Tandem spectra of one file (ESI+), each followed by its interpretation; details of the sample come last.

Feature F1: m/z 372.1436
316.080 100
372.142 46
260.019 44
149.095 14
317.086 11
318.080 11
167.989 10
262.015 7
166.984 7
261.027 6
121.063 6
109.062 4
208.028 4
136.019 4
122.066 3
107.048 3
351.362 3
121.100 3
Ion C21H26NOS2+, likely [M+H]+ of C21H25NOS2; structure open. Estimated probability 0.92. RT 7.8 min.
Structure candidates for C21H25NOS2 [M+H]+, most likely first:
CC(C)(C)c1cc(Sc2nc3ccccc3s2)cc(C(C)(C)C)c1O (in silico) 0.10
CC(C)(C)c1cc(Sc2nc3ccccc3s2)c(O)c(C(C)(C)C)c1 (in silico) 0.06
none of these 0.84
Peak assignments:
m/z 372.142 C21H26NOS2+ precursor
m/z 316.080 C17H18NOS2+
m/z 260.019 C13H10NOS2+
m/z 149.095 C10H13O+

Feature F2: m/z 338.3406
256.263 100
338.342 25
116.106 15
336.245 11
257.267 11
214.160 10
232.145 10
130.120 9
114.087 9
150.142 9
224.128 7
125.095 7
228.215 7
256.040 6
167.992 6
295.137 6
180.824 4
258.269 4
The ion is C22H44NO+. Estimated probability 0.94. RT 9.0 min.
Peak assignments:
m/z 338.342 C22H44NO+ precursor
m/z 256.263 C16H34NO+
m/z 125.095 C8H13O+
m/z 116.106 C6H14NO+

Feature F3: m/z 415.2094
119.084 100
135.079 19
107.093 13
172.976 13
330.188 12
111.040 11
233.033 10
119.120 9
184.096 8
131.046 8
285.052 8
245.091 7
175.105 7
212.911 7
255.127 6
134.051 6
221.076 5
The ion is C22H32NaO6+. Estimated probability 0.90. RT 5.4 min.
Peak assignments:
m/z 135.079 C7H12NaO+
m/z 131.046 C7H8NaO+

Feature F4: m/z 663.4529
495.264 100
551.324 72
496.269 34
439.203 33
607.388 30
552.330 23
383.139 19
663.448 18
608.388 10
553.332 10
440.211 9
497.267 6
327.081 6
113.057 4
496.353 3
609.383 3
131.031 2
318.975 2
Putatively Tris(2,4-di-tert-butylphenyl)phosphate (C42H63O4P, [M+H]+): c1cc(C(C)(C)C)cc(C(C)(C)C)c1OP(=O)(Oc1ccc(C(C)(C)C)cc1C(C)(C)C)Oc1ccc(C(C)(C)C)cc1C(C)(C)C. Belongs to Organic acids and derivatives / Organic phosphoric acids and derivatives. RT 10.3 min.
Peak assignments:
m/z 663.448 C42H64O4P+ precursor
m/z 607.388 C38H56O4P+
m/z 495.264 C30H40O4P+
m/z 439.203 C26H32O4P+
m/z 383.139 C22H24O4P+

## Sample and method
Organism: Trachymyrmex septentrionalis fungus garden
Acquired on: maXis
Preparation in this study: Fungus gardens extracted with dichloromethane:methanol 2:1; UltiMate 3000 UPLC, Kinetex C18 1.7 um 50x2.1 mm column, maXis Q-TOF, ESI positive.
Sample metadata: extract: dichloromethane-methanol 2:1; material: fungus garden; latitude and longitude as deposited: 34.58 N, 78.45 W; method: reverse phase C18, ESI positive, maXis Q-TOF
Study: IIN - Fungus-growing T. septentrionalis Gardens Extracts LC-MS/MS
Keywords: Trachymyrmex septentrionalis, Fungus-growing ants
